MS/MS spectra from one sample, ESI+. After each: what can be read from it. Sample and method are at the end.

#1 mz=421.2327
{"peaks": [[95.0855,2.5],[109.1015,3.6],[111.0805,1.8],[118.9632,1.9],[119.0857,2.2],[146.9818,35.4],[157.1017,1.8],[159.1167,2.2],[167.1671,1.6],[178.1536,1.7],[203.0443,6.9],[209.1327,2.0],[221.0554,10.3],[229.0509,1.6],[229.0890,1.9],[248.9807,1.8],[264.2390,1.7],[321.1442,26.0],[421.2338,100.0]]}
C18H39NaO7P+; most likely C18H39O7P as [M+Na]+. No structure assigned. Elutes at 10.6 min.
Peaks:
  95.0855 C7H11+
  109.1015 C8H13+
  111.0805 C7H11O+
  119.0857 C9H11+
  146.9818 C2H5NaO4P+
  157.1017 C12H13+
  159.1167 C12H15+
  203.0443 C6H13NaO4P+
  209.1327 C16H17+
  221.0554 C6H15NaO5P+
  321.1442 C12H27NaO6P+
  421.2338 C18H39NaO7P+ precursor
Structure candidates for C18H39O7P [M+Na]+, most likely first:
  Tri(butoxyethyl)phosphate, CCCCOCCOP(=O)(OCCOCCCC)OCCOCCCC (17%)
  other (83%)

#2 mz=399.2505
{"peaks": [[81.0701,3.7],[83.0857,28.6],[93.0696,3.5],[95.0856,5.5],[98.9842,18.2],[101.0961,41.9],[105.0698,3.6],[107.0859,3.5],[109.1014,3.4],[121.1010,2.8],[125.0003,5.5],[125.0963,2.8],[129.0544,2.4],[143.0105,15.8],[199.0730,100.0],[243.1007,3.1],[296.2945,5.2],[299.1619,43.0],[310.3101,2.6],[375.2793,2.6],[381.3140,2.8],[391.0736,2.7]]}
[M+H]+ of C18H39O7P. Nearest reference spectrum Tri(butoxyethyl)phosphate, P(=O)(OCCOCCCC)(OCCOCCCC)OCCOCCCC; the fit is partial, so an isomer is as likely. Elutes at 10.6 min.
Peaks:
  83.0857 C6H11+
  98.9842 H4O4P+
  101.0961 C6H13O+
  125.0003 C2H6O4P+
  143.0105 C2H8O5P+
  199.0730 C6H16O5P+
  299.1619 C12H28O6P+

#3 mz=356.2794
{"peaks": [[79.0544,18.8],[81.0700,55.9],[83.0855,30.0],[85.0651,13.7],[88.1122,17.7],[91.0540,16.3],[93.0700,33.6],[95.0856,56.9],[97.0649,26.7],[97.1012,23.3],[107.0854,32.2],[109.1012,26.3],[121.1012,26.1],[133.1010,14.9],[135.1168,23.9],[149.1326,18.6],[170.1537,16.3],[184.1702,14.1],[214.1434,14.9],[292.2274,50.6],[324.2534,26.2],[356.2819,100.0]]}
No confident match or formula. Elutes at 10.6 min.

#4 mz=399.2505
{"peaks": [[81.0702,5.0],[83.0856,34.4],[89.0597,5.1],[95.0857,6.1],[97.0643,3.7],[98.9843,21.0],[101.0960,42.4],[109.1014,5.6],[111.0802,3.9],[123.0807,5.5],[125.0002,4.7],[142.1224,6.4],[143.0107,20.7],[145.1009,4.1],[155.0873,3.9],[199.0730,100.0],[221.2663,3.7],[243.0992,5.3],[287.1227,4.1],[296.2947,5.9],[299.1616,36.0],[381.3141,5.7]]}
Level 3: C18H39O7P | [M+H]+ | Tri(butoxyethyl)phosphate or isomer | P(=O)(OCCOCCCC)(OCCOCCCC)OCCOCCCC. Elutes at 10.7 min.
Peaks:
  83.0856 C6H11+
  98.9843 H4O4P+
  101.0960 C6H13O+
  125.0002 C2H6O4P+
  143.0107 C2H8O5P+
  199.0730 C6H16O5P+
  243.0992 C8H20O6P+
  299.1616 C12H28O6P+

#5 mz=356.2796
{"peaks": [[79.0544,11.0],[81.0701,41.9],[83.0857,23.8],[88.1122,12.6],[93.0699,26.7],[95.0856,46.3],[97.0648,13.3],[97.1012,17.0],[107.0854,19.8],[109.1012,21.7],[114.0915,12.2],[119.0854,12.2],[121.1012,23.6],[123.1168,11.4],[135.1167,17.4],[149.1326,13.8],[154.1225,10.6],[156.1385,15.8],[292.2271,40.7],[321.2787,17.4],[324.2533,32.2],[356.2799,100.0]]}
Composition C20H38NO4+; not identified further. Elutes at 10.8 min.
Peaks:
  79.0544 C6H7+
  81.0701 C6H9+
  83.0857 C6H11+
  88.1122 C5H14N+
  93.0699 C7H9+
  95.0856 C7H11+
  97.0648 C6H9O+
  97.1012 C7H13+
  107.0854 C8H11+
  109.1012 C8H13+
  114.0915 C6H12NO+
  119.0854 C9H11+
  121.1012 C9H13+
  123.1168 C9H15+
  135.1167 C10H15+
  149.1326 C11H17+
  154.1225 C9H16NO+
  156.1385 C9H18NO+
  292.2271 C18H30NO2+
  324.2533 C19H34NO3+
  356.2799 C20H38NO4+ precursor

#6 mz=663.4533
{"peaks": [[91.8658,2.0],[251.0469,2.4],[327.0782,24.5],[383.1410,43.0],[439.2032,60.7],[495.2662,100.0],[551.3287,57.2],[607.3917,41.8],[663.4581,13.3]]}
Level 2: Tris(2,4-di-tert-butylphenyl)phosphate | C42H63O4P | [M+H]+ | CC(C)(C)c1ccc(OP(=O)(Oc2ccc(C(C)(C)C)cc2C(C)(C)C)Oc2ccc(C(C)(C)C)cc2C(C)(C)C)c(C(C)(C)C)c1. Elutes at 10.8 min.
Peaks:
  383.1410 C22H24O4P+
  439.2032 C26H32O4P+
  495.2662 C30H40O4P+
  551.3287 C34H48O4P+
  607.3917 C38H56O4P+
  663.4581 C42H64O4P+ precursor

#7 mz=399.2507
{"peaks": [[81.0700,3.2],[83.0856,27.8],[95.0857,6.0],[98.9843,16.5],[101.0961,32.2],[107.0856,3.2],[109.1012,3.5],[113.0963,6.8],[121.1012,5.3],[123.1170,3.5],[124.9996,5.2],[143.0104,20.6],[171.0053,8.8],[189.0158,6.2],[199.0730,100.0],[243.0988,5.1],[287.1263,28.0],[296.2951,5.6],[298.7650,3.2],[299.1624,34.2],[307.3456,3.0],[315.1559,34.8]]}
C18H39O7P, [M+H]+: Tri(butoxyethyl)phosphate or an isomer (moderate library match). CCCCOCCOP(=O)(OCCOCCCC)OCCOCCCC. Elutes at 10.9 min.
Peaks:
  83.0856 C6H11+
  98.9843 H4O4P+
  101.0961 C6H13O+
  124.9996 C2H6O4P+
  143.0104 C2H8O5P+
  199.0730 C6H16O5P+
  243.0988 C8H20O6P+
  299.1624 C12H28O6P+

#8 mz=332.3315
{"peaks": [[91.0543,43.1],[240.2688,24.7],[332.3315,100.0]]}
Benzyl-dimethyl-tetradecylammonium, CCCCCCCCCCCCCC[N+](C)(C)Cc1ccccc1 or a close isomer (C23H42N, [M]+). Likely class: Benzene and substituted derivatives. Elutes at 10.9 min.
Peaks:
  91.0543 C7H7+
  240.2688 C16H34N+
  332.3315 C23H42N+ precursor
Structure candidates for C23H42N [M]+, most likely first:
  Benzyl-dimethyl-tetradecylammonium, CCCCCCCCCCCCCC[N+](C)(C)Cc1ccccc1 (99%)
  other (1%)

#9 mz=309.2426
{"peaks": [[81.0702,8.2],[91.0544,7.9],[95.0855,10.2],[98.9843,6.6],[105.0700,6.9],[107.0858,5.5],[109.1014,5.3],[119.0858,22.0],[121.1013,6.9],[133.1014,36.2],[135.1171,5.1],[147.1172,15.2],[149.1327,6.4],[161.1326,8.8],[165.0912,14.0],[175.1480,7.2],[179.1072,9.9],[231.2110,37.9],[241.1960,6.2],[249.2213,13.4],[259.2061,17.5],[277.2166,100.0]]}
Composition C19H33O3+; not identified further. Elutes at 10.9 min.
Peaks:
  81.0702 C6H9+
  91.0544 C7H7+
  95.0855 C7H11+
  105.0700 C8H9+
  107.0858 C8H11+
  109.1014 C8H13+
  119.0858 C9H11+
  121.1013 C9H13+
  133.1014 C10H13+
  135.1171 C10H15+
  147.1172 C11H15+
  149.1327 C11H17+
  161.1326 C12H17+
  165.0912 C10H13O2+
  175.1480 C13H19+
  179.1072 C11H15O2+
  231.2110 C17H27+
  241.1960 C18H25+
  249.2213 C17H29O+
  259.2061 C18H27O+
  277.2166 C18H29O2+

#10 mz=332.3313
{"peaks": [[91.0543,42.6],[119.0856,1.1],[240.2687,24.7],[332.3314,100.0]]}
Composition C23H42N+; not identified further. Elutes at 11.0 min.
Peaks:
  91.0543 C7H7+
  240.2687 C16H34N+
  332.3314 C23H42N+ precursor

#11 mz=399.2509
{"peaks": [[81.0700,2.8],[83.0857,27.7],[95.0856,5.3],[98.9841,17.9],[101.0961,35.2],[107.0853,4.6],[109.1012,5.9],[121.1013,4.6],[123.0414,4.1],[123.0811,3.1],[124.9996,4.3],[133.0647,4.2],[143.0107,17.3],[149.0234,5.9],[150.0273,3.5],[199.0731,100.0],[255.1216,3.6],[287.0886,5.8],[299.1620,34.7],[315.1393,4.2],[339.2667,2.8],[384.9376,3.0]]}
[M+H]+ of C18H39O7P. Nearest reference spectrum Tri(butoxyethyl)phosphate, CCCCOCCOP(=O)(OCCOCCCC)OCCOCCCC; the fit is partial, so an isomer is as likely. Elutes at 11.0 min.
Peaks:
  83.0857 C6H11+
  98.9841 H4O4P+
  101.0961 C6H13O+
  124.9996 C2H6O4P+
  143.0107 C2H8O5P+
  199.0731 C6H16O5P+
  299.1620 C12H28O6P+

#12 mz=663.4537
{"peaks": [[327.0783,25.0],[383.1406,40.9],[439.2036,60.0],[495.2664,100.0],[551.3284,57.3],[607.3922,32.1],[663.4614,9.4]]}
Tris(2,4-di-tert-butylphenyl)phosphate, C42H63O4P, [M+H]+, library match (level 2). SMILES CC(C)(C)c1ccc(OP(=O)(Oc2ccc(C(C)(C)C)cc2C(C)(C)C)Oc2ccc(C(C)(C)C)cc2C(C)(C)C)c(C(C)(C)C)c1. Elutes at 11.0 min.
Peaks:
  383.1406 C22H24O4P+
  439.2036 C26H32O4P+
  495.2664 C30H40O4P+
  551.3284 C34H48O4P+
  607.3922 C38H56O4P+
  663.4614 C42H64O4P+ precursor

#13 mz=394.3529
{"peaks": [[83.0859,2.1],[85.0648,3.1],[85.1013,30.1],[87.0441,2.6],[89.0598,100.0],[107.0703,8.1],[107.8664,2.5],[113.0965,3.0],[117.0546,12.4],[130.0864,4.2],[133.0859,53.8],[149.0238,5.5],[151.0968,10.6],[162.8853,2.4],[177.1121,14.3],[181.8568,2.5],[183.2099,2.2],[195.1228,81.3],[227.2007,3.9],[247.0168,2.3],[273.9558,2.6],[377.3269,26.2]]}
C21H48NO5+; most likely C21H44O5 as [M+NH4]+. No structure assigned. Elutes at 11.0 min.
Peaks:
  85.1013 C6H13+
  107.0703 C4H11O3+
  117.0546 C5H9O3+
  151.0968 C6H15O4+
  195.1228 C8H19O5+
  377.3269 C21H45O5+
Structure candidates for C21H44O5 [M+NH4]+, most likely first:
  2-[2-[2-(2-tridecoxyethoxy)ethoxy]ethoxy]ethanol, CCCCCCCCCCCCCOCCOCCOCCOCCO (13%)
  2-[2-[2-(2-tridecan-7-yloxyethoxy)ethoxy]ethoxy]ethanol, CCCCCCC(CCCCCC)OCCOCCOCCOCCO (6%)
  CCCCCCCCCCCC(C)OCCOCCOCCOCCO (in silico) (4%)
  other (77%)

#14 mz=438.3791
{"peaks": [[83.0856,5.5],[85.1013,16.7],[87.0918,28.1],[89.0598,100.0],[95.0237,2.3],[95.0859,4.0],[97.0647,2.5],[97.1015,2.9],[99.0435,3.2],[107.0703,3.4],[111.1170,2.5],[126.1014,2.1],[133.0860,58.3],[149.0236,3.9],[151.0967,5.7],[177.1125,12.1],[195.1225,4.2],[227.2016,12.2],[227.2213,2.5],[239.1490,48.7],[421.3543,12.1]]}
C23H52NO6+; most likely C23H48O6 as [M+NH4]+. No structure assigned. Likely class: Organooxygen compounds. Elutes at 11.0 min.
Peaks:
  83.0856 C6H11+
  85.1013 C6H13+
  151.0967 C6H15O4+
  195.1225 C8H19O5+
  227.2016 C14H27O2+
  239.1490 C10H23O6+
Structure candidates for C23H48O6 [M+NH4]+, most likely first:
  2-[2-[2-[2-(2-tridecoxyethoxy)ethoxy]ethoxy]ethoxy]ethanol, CCCCCCCCCCCCCOCCOCCOCCOCCOCCO (44%)
  other (56%)

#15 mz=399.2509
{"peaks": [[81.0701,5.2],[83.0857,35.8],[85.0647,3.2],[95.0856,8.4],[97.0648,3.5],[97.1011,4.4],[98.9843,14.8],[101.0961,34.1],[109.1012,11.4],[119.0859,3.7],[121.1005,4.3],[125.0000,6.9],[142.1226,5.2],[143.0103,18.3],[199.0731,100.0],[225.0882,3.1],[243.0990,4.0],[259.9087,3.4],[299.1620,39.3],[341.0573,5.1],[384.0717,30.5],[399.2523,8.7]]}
C18H39O7P, [M+H]+: Tri(butoxyethyl)phosphate or an isomer (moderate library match). C(C)CCOCCOP(=O)(OCCOCCCC)OCCOCCCC. Elutes at 11.1 min.
Peaks:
  83.0857 C6H11+
  98.9843 H4O4P+
  101.0961 C6H13O+
  125.0000 C2H6O4P+
  143.0103 C2H8O5P+
  199.0731 C6H16O5P+
  225.0882 C8H18O5P+
  243.0990 C8H20O6P+
  299.1620 C12H28O6P+
  399.2523 C18H40O7P+ precursor

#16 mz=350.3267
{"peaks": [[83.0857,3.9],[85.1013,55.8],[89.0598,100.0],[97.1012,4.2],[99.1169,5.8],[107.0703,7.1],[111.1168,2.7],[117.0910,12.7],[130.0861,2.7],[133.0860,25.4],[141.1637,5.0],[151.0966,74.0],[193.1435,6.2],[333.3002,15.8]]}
C19H44NO4+; most likely C19H40O4 as [M+NH4]+. No structure assigned. Elutes at 11.1 min.
Peaks:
  85.1013 C6H13+
  97.1012 C7H13+
  99.1169 C7H15+
  107.0703 C4H11O3+
  117.0910 C6H13O2+
  141.1637 C10H21+
  151.0966 C6H15O4+
  193.1435 C9H21O4+
  333.3002 C19H41O4+
Structure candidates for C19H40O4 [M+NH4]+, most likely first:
  2-[2-(2-tridecoxyethoxy)ethoxy]ethanol, CCCCCCCCCCCCCOCCOCCOCCO (46%)
  2-[2-[2-(11-methyldodecoxy)ethoxy]ethoxy]ethanol, CC(C)CCCCCCCCCCOCCOCCOCCO (5%)
  CCCCCCCCCCCCOCCCOCCOCCO (in silico) (3%)
  other (46%)

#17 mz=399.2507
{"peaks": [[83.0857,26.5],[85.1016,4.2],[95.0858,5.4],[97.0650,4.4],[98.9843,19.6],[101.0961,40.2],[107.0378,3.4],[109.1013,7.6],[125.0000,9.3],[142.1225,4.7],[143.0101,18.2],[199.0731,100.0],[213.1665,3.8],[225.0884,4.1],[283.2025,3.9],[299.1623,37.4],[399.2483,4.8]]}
Level 3: C18H39O7P | [M+H]+ | Tri(butoxyethyl)phosphate or isomer | CCCCOCCOP(=O)(OCCOCCCC)OCCOCCCC. Elutes at 11.3 min.
Peaks:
  83.0857 C6H11+
  98.9843 H4O4P+
  101.0961 C6H13O+
  125.0000 C2H6O4P+
  143.0101 C2H8O5P+
  199.0731 C6H16O5P+
  225.0884 C8H18O5P+
  299.1623 C12H28O6P+
  399.2483 C18H40O7P+ precursor

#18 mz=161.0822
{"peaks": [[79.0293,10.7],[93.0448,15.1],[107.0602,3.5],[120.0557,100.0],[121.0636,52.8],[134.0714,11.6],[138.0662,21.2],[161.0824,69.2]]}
Composition C8H9N4+; not identified further. Elutes at 11.4 min.
Peaks:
  79.0293 C4H3N2+
  93.0448 C5H5N2+
  120.0557 C6H6N3+
  121.0636 C6H7N3+•
  134.0714 C7H8N3+
  161.0824 C8H9N4+ precursor

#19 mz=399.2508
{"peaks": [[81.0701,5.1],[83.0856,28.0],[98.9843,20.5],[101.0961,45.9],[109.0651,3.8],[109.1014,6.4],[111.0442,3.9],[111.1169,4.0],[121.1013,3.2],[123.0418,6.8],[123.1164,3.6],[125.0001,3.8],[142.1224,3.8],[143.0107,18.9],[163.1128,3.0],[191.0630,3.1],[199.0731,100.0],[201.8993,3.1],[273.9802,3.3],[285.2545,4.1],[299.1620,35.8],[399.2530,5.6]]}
Tentative: Tri(butoxyethyl)phosphate (C18H39O7P, [M+H]+), CCCCOCCOP(=O)(OCCOCCCC)OCCOCCCC, or a close isomer. Elutes at 11.4 min.
Peaks:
  83.0856 C6H11+
  98.9843 H4O4P+
  101.0961 C6H13O+
  125.0001 C2H6O4P+
  143.0107 C2H8O5P+
  199.0731 C6H16O5P+
  299.1620 C12H28O6P+
  399.2530 C18H40O7P+ precursor

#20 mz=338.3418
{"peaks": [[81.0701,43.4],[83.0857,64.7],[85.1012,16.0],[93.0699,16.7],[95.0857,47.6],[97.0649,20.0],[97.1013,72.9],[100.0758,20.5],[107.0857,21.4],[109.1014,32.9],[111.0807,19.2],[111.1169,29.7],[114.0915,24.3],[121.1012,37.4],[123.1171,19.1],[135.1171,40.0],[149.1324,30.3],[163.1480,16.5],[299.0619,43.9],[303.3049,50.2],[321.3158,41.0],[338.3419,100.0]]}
Composition C22H44NO+; not identified further. Elutes at 11.5 min.
Peaks:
  81.0701 C6H9+
  83.0857 C6H11+
  85.1012 C6H13+
  93.0699 C7H9+
  95.0857 C7H11+
  97.0649 C6H9O+
  97.1013 C7H13+
  100.0758 C5H10NO+
  107.0857 C8H11+
  109.1014 C8H13+
  111.0807 C7H11O+
  111.1169 C8H15+
  114.0915 C6H12NO+
  121.1012 C9H13+
  123.1171 C9H15+
  135.1171 C10H15+
  149.1324 C11H17+
  163.1480 C12H19+
  303.3049 C22H39+
  321.3158 C22H41O+
  338.3419 C22H44NO+ precursor

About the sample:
Source given for the study: environmental samples
MS platform: Q Exactive
Preparation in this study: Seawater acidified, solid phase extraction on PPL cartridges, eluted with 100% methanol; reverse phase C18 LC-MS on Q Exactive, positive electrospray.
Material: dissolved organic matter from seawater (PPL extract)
Extract: solid phase extraction (PPL), methanol
Method: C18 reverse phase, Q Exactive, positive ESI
Study: Lab ETNP 2017 and 2018
